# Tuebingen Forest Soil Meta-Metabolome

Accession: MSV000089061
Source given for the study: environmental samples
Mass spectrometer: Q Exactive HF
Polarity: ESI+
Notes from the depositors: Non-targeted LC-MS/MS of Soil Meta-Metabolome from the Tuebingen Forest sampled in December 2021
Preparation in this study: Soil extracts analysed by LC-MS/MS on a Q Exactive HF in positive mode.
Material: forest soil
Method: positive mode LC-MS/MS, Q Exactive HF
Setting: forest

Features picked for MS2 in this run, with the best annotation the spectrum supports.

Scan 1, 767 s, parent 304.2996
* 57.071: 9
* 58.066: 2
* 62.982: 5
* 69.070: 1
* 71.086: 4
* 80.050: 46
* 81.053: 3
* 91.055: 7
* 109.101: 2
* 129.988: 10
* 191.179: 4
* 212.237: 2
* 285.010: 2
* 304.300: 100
[M]+ of C21H38N: Cetylpyridinium, CCCCCCCCCCCCCCCC[n+]1ccccc1, or an isomer much like it. Class: Pyridines and derivatives. Confidence 0.92.
Peaks:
  57.071 = C4H9+
  58.066 = C3H8N+
  71.086 = C5H11+
  80.050 = C5H6N+
  91.055 = C7H7+
  191.179 = C14H23+
  212.237 = C14H30N+ loss of C7H8
  304.300 = C21H38N+ precursor
Structure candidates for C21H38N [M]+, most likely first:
  Cetylpyridinium, CCCCCCCCCCCCCCCC[n+]1ccccc1 (92%)
  not listed (8%)

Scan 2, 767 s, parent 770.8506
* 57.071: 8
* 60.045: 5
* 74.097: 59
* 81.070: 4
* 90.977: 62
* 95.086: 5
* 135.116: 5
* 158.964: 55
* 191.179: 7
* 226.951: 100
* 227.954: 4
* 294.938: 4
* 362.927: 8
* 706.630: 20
Unknown.

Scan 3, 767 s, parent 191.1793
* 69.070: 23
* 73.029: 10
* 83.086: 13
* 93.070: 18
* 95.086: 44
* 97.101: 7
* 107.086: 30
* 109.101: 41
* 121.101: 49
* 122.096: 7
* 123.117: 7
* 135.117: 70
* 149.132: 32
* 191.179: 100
Ion formula C14H23+; adduct and structure open. Confidence 1.00.
Peaks:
  69.070 = C5H9+
  83.086 = C6H11+
  93.070 = C7H9+ loss of C7H14
  95.086 = C7H11+ loss of C7H12
  97.101 = C7H13+ loss of C7H10
  107.086 = C8H11+ loss of C6H12
  109.101 = C8H13+ loss of C6H10
  149.132 = C11H17+ loss of C3H6
  191.179 = C14H23+ precursor

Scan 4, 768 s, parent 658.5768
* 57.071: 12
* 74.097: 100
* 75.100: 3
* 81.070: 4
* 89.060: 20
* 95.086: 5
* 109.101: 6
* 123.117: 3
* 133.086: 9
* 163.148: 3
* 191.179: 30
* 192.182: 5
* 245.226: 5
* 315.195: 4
Ion formula C42H76NO4+; adduct and structure open. Confidence 0.99.
Peaks:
  57.071 = C4H9+
  95.086 = C7H11+
  109.101 = C8H13+
  191.179 = C14H23+
  245.226 = C18H29+

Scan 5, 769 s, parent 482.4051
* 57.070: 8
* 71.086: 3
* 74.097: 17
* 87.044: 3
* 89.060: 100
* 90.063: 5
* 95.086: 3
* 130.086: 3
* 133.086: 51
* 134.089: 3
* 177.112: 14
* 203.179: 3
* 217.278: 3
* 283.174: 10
Likely formula C25H52O7 ([M+NH4]+, ion C25H56NO7+). Class: Organooxygen compounds. Confidence 0.92.
Peaks:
  57.070 = C4H9+
Structure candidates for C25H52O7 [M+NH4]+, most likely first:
  CCCCCCCCCCCCCOCCOCCOCCOCCOCCOCCO (21%)
  CCCCCCCCCCCC(C)OCCOCCOCCOCCOCCOCCO (in silico) (12%)
  CC(C)CCCCCCCCCCOCCOCCOCCOCCOCCOCCO (3%)
  not listed (64%)

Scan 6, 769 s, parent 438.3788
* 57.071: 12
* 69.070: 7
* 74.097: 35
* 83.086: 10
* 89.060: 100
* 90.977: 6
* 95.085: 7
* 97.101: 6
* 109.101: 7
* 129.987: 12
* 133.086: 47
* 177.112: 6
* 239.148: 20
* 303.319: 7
Ion formula C23H52NO6+; adduct and structure open. Confidence 0.97.
Peaks:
  57.071 = C4H9+
  69.070 = C5H9+
  83.086 = C6H11+
  95.085 = C7H11+
  97.101 = C7H13+
  109.101 = C8H13+

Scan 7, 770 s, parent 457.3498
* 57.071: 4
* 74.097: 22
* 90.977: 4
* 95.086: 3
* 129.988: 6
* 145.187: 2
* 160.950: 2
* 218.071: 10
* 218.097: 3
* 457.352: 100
Not annotated.

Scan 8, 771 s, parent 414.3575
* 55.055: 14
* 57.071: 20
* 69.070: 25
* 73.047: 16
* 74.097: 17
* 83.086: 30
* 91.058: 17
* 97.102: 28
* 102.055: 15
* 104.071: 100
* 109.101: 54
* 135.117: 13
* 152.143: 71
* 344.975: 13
Ion formula C24H48NO4+; adduct and structure open. Confidence 0.96.
Peaks:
  55.055 = C4H7+
  57.071 = C4H9+
  69.070 = C5H9+
  74.097 = C4H12N+
  83.086 = C6H11+
  97.102 = C7H13+
  102.055 = C4H8NO2+
  104.071 = C4H10NO2+
  109.101 = C8H13+
  152.143 = C10H18N+

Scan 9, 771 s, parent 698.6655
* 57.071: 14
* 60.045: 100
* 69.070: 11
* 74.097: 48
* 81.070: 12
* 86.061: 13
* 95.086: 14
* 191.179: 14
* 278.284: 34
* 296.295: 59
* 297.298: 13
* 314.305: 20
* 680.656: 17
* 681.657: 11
Likely formula C43H87NO5 ([M+H]+, ion C43H88NO5+). Confidence 0.92.
Peaks:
  57.071 = C4H9+
  60.045 = C2H6NO+
  69.070 = C5H9+
  74.097 = C4H12N+
  81.070 = C6H9+
  86.061 = C4H8NO+
  95.086 = C7H11+
  191.179 = C14H23+
  278.284 = C19H36N+
  296.295 = C19H38NO+
  680.656 = C43H86NO4+ loss of H2O

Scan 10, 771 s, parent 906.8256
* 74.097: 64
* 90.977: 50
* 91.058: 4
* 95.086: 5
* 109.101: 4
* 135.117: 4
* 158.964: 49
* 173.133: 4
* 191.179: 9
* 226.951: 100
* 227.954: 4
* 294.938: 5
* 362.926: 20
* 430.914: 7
Unknown.

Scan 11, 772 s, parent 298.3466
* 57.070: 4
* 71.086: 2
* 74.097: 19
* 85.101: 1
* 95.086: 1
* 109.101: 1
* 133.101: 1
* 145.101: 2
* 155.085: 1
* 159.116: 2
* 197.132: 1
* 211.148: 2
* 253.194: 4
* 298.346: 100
Ion formula C20H44N+; adduct and structure open. Class: Organonitrogen compounds. Confidence 0.96.
Peaks:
  57.070 = C4H9+
  71.086 = C5H11+
  74.097 = C4H12N+
  85.101 = C6H13+
  298.346 = C20H44N+ precursor

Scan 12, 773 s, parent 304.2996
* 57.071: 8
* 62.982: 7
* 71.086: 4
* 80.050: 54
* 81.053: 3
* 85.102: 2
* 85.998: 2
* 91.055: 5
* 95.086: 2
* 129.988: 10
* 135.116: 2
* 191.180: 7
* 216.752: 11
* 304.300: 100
[M]+ of C21H38N: Cetylpyridinium, CCCCCCCCCCCCCCCC[n+]1ccccc1, or an isomer much like it. Confidence 0.91.
Peaks:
  57.071 = C4H9+
  71.086 = C5H11+
  80.050 = C5H6N+
  85.102 = C6H13+
  91.055 = C7H7+
  191.180 = C14H23+
  304.300 = C21H38N+ precursor
Structure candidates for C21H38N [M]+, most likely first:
  Cetylpyridinium, CCCCCCCCCCCCCCCC[n+]1ccccc1 (91%)
  not listed (9%)

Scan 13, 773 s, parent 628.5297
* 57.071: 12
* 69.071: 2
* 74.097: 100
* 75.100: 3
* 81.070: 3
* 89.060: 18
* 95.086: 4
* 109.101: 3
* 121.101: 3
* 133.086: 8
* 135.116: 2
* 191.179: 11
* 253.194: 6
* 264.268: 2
Ion formula C40H70NO4+; adduct and structure open. Confidence 1.00.
Peaks:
  57.071 = C4H9+
  191.179 = C14H23+

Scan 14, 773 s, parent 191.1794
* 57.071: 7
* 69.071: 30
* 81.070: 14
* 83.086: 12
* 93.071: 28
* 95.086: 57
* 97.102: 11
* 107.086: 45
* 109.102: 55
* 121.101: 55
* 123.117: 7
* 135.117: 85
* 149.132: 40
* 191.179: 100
Ion formula C14H23+; adduct and structure open. Confidence 1.00.
Peaks:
  57.071 = C4H9+
  69.071 = C5H9+
  81.070 = C6H9+
  83.086 = C6H11+
  93.071 = C7H9+ loss of C7H14
  95.086 = C7H11+ loss of C7H12
  97.102 = C7H13+ loss of C7H10
  107.086 = C8H11+ loss of C6H12
  109.102 = C8H13+ loss of C6H10
  149.132 = C11H17+ loss of C3H6
  191.179 = C14H23+ precursor

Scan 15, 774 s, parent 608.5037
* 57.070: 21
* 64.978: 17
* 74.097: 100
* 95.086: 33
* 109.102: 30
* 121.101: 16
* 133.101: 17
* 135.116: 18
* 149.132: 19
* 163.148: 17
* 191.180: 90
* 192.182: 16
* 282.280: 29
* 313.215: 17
Ion formula C40H66NO3+; adduct and structure open. Confidence 0.93.
Peaks:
  57.070 = C4H9+
  95.086 = C7H11+
  109.102 = C8H13+
  149.132 = C11H17+
  163.148 = C12H19+
  191.180 = C14H23+
  282.280 = C18H36NO+

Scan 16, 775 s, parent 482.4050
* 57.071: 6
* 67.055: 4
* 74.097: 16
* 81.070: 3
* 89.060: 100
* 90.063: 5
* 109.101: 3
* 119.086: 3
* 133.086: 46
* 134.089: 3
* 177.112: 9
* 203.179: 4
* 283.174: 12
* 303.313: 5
Likely formula C25H52O7 ([M+NH4]+, ion C25H56NO7+). Confidence 0.92.
Peaks:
  57.071 = C4H9+
  203.179 = C15H23+
Structure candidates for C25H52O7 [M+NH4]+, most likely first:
  CCCCCCCCCCCCCOCCOCCOCCOCCOCCOCCO (21%)
  CCCCCCCCCCCC(C)OCCOCCOCCOCCOCCOCCO (in silico) (12%)
  CC(C)CCCCCCCCCCOCCOCCOCCOCCOCCOCCO (3%)
  not listed (64%)

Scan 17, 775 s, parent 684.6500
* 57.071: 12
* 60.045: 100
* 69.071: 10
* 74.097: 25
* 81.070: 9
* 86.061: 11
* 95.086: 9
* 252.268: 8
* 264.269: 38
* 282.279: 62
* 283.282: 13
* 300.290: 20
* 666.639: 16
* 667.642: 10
Likely formula C42H85NO5 ([M+H]+, ion C42H86NO5+). Confidence 0.99.
Peaks:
  57.071 = C4H9+
  60.045 = C2H6NO+
  69.071 = C5H9+
  74.097 = C4H12N+
  81.070 = C6H9+
  86.061 = C4H8NO+
  95.086 = C7H11+
  252.268 = C17H34N+
  264.269 = C18H34N+
  282.279 = C18H36NO+
  300.290 = C18H38NO2+
  666.639 = C42H84NO4+ loss of H2O

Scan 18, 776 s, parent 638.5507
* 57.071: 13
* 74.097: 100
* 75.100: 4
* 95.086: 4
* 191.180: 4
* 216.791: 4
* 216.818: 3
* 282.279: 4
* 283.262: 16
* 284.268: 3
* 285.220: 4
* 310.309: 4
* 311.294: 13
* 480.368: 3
Unassigned.

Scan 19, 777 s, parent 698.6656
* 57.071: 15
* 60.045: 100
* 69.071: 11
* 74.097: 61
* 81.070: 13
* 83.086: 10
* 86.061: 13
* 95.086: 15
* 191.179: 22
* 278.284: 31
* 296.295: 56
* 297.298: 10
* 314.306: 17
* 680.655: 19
Likely formula C43H87NO5 ([M+H]+, ion C43H88NO5+). Confidence 0.92.
Peaks:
  57.071 = C4H9+
  60.045 = C2H6NO+
  69.071 = C5H9+
  74.097 = C4H12N+
  81.070 = C6H9+
  83.086 = C6H11+
  86.061 = C4H8NO+
  95.086 = C7H11+
  191.179 = C14H23+
  278.284 = C19H36N+
  296.295 = C19H38NO+
  314.306 = C19H40NO2+
  680.655 = C43H86NO4+ loss of H2O

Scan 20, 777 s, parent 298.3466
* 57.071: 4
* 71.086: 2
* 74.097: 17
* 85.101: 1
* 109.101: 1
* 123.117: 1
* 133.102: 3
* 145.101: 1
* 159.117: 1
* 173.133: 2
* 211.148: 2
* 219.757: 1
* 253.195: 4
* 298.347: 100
Ion formula C20H44N+; adduct and structure open. Class: Organonitrogen compounds. Confidence 0.96.
Peaks:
  57.071 = C4H9+
  71.086 = C5H11+
  74.097 = C4H12N+
  85.101 = C6H13+
  298.347 = C20H44N+ precursor

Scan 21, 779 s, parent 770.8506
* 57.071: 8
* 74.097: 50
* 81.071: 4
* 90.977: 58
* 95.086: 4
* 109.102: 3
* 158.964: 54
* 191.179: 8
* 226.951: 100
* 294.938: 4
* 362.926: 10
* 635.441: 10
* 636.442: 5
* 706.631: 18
Not annotated.

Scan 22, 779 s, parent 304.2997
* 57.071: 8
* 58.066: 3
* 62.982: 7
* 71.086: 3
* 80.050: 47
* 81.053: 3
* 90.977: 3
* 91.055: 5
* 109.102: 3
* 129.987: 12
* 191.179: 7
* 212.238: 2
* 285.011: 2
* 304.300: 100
[M]+ of C21H38N: Cetylpyridinium, CCCCCCCCCCCCCCCC[n+]1ccccc1, or an isomer much like it. Confidence 0.91.
Peaks:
  57.071 = C4H9+
  58.066 = C3H8N+
  71.086 = C5H11+
  80.050 = C5H6N+
  91.055 = C7H7+
  109.102 = C8H13+
  191.179 = C14H23+
  212.238 = C14H30N+ loss of C7H8
  304.300 = C21H38N+ precursor
Structure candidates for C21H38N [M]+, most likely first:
  Cetylpyridinium, CCCCCCCCCCCCCCCC[n+]1ccccc1 (91%)
  not listed (9%)

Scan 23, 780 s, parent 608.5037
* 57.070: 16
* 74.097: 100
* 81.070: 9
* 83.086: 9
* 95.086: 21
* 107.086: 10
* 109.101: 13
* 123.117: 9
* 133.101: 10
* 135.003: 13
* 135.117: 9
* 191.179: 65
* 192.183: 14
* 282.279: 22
Ion formula C40H66NO3+; adduct and structure open. Confidence 0.93.
Peaks:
  57.070 = C4H9+
  81.070 = C6H9+
  83.086 = C6H11+
  95.086 = C7H11+
  107.086 = C8H11+
  109.101 = C8H13+
  191.179 = C14H23+
  282.279 = C18H36NO+

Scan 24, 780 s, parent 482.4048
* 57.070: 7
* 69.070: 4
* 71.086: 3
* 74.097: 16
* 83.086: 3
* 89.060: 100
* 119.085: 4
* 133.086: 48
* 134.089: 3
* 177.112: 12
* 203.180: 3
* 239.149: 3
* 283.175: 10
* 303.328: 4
Likely formula C25H52O7 ([M+NH4]+, ion C25H56NO7+). Confidence 0.92.
Peaks:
  57.070 = C4H9+
  69.070 = C5H9+
  283.175 = C12H27O7+
Structure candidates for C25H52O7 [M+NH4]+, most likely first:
  CCCCCCCCCCCCCOCCOCCOCCOCCOCCOCCO (21%)
  CCCCCCCCCCCC(C)OCCOCCOCCOCCOCCOCCO (in silico) (12%)
  CC(C)CCCCCCCCCCOCCOCCOCCOCCOCCOCCO (3%)
  not listed (64%)

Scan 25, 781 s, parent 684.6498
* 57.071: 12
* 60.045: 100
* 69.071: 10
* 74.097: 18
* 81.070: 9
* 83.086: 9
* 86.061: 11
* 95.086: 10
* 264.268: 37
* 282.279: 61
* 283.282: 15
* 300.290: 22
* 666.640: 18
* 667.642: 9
Likely formula C42H85NO5 ([M+H]+, ion C42H86NO5+). Confidence 0.99.
Peaks:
  57.071 = C4H9+
  60.045 = C2H6NO+
  69.071 = C5H9+
  74.097 = C4H12N+
  81.070 = C6H9+
  83.086 = C6H11+
  86.061 = C4H8NO+
  95.086 = C7H11+
  264.268 = C18H34N+
  282.279 = C18H36NO+
  300.290 = C18H38NO2+
  666.640 = C42H84NO4+ loss of H2O

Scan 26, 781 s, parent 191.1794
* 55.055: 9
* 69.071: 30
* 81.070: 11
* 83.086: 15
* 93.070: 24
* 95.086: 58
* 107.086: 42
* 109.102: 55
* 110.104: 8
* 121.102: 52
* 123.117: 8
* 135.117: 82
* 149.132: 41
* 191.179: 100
Ion formula C14H23+; adduct and structure open. Confidence 1.00.
Peaks:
  55.055 = C4H7+
  69.071 = C5H9+
  81.070 = C6H9+
  83.086 = C6H11+
  93.070 = C7H9+ loss of C7H14
  95.086 = C7H11+ loss of C7H12
  107.086 = C8H11+ loss of C6H12
  109.102 = C8H13+ loss of C6H10
  149.132 = C11H17+ loss of C3H6
  191.179 = C14H23+ precursor

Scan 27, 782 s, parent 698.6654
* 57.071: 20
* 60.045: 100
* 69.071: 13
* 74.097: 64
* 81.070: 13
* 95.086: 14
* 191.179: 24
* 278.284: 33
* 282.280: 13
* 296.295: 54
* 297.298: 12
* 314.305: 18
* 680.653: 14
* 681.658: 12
Likely formula C43H87NO5 ([M+H]+, ion C43H88NO5+). Confidence 0.92.
Peaks:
  57.071 = C4H9+
  60.045 = C2H6NO+
  69.071 = C5H9+
  74.097 = C4H12N+
  81.070 = C6H9+
  95.086 = C7H11+
  191.179 = C14H23+
  278.284 = C19H36N+
  282.280 = C18H36NO+
  296.295 = C19H38NO+
  314.305 = C19H40NO2+

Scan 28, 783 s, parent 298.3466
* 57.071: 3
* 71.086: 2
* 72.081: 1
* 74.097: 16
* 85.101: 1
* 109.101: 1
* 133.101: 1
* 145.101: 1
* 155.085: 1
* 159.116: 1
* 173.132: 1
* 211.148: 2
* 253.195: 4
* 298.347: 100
Ion formula C20H44N+; adduct and structure open. Confidence 1.00.
Peaks:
  57.071 = C4H9+
  71.086 = C5H11+
  72.081 = C4H10N+
  74.097 = C4H12N+
  85.101 = C6H13+
  298.347 = C20H44N+ precursor

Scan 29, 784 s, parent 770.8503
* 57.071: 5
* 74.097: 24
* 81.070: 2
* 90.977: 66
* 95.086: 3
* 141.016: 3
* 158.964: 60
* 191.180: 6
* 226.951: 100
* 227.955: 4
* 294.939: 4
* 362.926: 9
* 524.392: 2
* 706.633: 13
No confident match or formula.

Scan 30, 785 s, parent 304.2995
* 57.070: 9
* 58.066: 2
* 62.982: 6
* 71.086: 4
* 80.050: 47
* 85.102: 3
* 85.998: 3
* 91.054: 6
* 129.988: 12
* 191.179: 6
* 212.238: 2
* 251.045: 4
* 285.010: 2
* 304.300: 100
[M]+ of C21H38N: Cetylpyridinium, CCCCCCCCCCCCCCCC[n+]1ccccc1, or an isomer much like it. Confidence 0.92.
Peaks:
  57.070 = C4H9+
  58.066 = C3H8N+
  71.086 = C5H11+
  80.050 = C5H6N+
  85.102 = C6H13+
  91.054 = C7H7+
  191.179 = C14H23+
  212.238 = C14H30N+ loss of C7H8
  304.300 = C21H38N+ precursor
Structure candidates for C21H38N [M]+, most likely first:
  Cetylpyridinium, CCCCCCCCCCCCCCCC[n+]1ccccc1 (92%)
  not listed (8%)

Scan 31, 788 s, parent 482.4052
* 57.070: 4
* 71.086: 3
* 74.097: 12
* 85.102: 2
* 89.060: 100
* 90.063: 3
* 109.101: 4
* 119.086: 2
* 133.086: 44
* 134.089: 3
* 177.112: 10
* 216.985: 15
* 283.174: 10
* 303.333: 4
Likely formula C25H52O7 ([M+NH4]+, ion C25H56NO7+). Class: Organooxygen compounds. Confidence 0.92.
Peaks:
  57.070 = C4H9+
Structure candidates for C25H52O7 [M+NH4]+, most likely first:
  CCCCCCCCCCCCCOCCOCCOCCOCCOCCOCCO (21%)
  CCCCCCCCCCCC(C)OCCOCCOCCOCCOCCOCCO (in silico) (12%)
  CC(C)CCCCCCCCCCOCCOCCOCCOCCOCCOCCO (3%)
  not listed (64%)

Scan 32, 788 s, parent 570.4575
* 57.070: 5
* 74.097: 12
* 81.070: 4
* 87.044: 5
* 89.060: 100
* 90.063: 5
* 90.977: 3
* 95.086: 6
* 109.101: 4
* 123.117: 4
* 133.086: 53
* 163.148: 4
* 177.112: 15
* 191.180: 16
Likely formula C29H60O9 ([M+NH4]+, ion C29H64NO9+). Confidence 0.91.
Peaks:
  57.070 = C4H9+
  81.070 = C6H9+
  87.044 = C4H7O2+
  89.060 = C4H9O2+
  95.086 = C7H11+
  109.101 = C8H13+
  177.112 = C8H17O4+
  191.180 = C14H23+
Structure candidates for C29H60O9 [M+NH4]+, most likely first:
  CCCCCCCCCCCC(C)OCCOCCOCCOCCOCCOCCOCCOCCO (26%)
  CCCCCCCCCCCCCOCCOCCOCCOCCOCCOCCOCCOCCO (14%)
  CCCCCCCCCCC(CC)OCCOCCOCCOCCOCCOCCOCCOCCO (in silico) (4%)
  CCCCCCC(CCCCCC)OCCOCCOCCOCCOCCOCCOCCOCCO (in silico) (3%)
  not listed (53%)

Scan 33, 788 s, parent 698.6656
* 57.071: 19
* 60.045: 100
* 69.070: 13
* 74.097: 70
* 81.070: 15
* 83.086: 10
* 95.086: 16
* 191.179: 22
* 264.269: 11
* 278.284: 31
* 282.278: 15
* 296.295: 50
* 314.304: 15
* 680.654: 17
Likely formula C43H87NO5 ([M+H]+, ion C43H88NO5+). Confidence 0.92.
Peaks:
  57.071 = C4H9+
  60.045 = C2H6NO+
  69.070 = C5H9+
  74.097 = C4H12N+
  81.070 = C6H9+
  83.086 = C6H11+
  95.086 = C7H11+
  191.179 = C14H23+
  264.269 = C18H34N+
  278.284 = C19H36N+
  296.295 = C19H38NO+
